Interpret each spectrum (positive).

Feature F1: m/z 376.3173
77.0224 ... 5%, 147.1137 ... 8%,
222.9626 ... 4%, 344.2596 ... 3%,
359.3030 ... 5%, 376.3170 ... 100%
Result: The ion is C22H43NNaO2+. Another ion of the same compound would help confirm this. tR 318 s.

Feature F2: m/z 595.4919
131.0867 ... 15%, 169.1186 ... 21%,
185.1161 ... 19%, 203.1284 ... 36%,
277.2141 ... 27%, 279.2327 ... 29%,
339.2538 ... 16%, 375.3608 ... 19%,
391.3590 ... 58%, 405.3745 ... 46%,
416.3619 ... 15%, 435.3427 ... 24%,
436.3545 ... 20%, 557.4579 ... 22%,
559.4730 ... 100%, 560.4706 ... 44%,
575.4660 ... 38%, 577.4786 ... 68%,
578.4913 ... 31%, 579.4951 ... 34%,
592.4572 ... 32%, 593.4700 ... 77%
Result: Ion formula probably C36H67O6+. tR 344 s.
Fragment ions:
m/z 131.0867 C10H11+
m/z 185.1161 C10H17O3+
m/z 203.1284 C10H19O4+
m/z 277.2141 C18H29O2+
m/z 279.2327 C18H31O2+
m/z 339.2538 C20H35O4+
m/z 375.3608 C26H47O+
m/z 391.3590 C26H47O2+
m/z 405.3745 C27H49O2+ (C9H18O4 lost)
m/z 435.3427 C27H47O4+ (C9H20O2 lost)
m/z 559.4730 C36H63O4+ (2 H2O lost)
m/z 577.4786 C36H65O5+ (H2O lost)

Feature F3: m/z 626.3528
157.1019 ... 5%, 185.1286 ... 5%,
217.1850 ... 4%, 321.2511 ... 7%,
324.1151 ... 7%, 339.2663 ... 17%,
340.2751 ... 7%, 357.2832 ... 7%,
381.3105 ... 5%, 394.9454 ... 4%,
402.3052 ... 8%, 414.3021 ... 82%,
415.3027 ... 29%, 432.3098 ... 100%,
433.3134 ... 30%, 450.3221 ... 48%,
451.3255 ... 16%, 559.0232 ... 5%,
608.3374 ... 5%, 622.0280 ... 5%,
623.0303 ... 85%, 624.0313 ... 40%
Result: Ion C32H52NO11+, likely [M+H]+ of C32H51NO11; structure open. tR 205 s.
Candidates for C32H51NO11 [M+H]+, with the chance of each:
23% Glycochenodeoxycholic acid 3-glucuronide, CC(CCC(=O)NCC(=O)O)C1CCC2C3C(O)CC4CC(OC5OC(C(=O)O)C(O)C(O)C5O)CCC4(C)C3CCC12C
8% CC(CCC(=O)NCC(=O)O)C1CCC2C3CCC4CC(OC5OC(C(=O)O)C(O)C(O)C5O)CCC4(C)C3CC(O)C12C (in silico)
69% something else
Fragment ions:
m/z 157.1019 C12H13+
m/z 339.2663 C24H35O+
m/z 381.3105 C27H41O+
m/z 414.3021 C26H40NO3+
m/z 432.3098 C26H42NO4+ (C6H10O7 lost)
m/z 450.3221 C26H44NO5+ (C6H8O6 lost)
m/z 608.3374 C32H50NO10+ (H2O lost)

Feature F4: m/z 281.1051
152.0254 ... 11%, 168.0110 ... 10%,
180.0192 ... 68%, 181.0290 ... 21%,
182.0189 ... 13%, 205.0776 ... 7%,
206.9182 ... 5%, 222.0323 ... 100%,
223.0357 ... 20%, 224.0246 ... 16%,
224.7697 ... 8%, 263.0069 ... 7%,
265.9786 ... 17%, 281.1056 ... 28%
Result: The ion is C14H18ClN2O2+. tR 153 s.
Fragment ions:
m/z 152.0254 C8H7ClN+ (C6H11NO2 lost)
m/z 180.0192 C9H7ClNO+ (C5H11NO lost)
m/z 205.0776 C13H14Cl+ (CH4N2O2 lost)
m/z 222.0323 C11H9ClNO2+ (C3H9N lost)
m/z 281.1056 C14H18ClN2O2+ (precursor)

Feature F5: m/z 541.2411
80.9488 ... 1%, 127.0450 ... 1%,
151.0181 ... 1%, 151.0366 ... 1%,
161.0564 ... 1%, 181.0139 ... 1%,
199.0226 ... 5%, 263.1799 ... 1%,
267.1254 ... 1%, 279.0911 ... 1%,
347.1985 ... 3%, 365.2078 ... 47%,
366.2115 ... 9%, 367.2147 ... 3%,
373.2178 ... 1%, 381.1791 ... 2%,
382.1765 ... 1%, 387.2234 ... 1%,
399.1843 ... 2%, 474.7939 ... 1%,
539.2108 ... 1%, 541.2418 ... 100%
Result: Ion C28H38NaO9+, likely [M+Na]+ of C28H38O9; structure open. tR 258 s.
Fragment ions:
m/z 199.0226 C8H7O6+
m/z 365.2078 C22H30NaO3+ (C6H8O6 lost)
m/z 541.2418 C28H38NaO9+ (precursor)

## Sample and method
Organism or sample type: Homo sapiens
Mass spectrometer: maXis
Study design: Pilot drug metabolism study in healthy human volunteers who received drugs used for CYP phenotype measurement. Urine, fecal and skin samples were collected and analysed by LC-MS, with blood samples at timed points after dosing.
Project: DrugMetabolism
Keywords: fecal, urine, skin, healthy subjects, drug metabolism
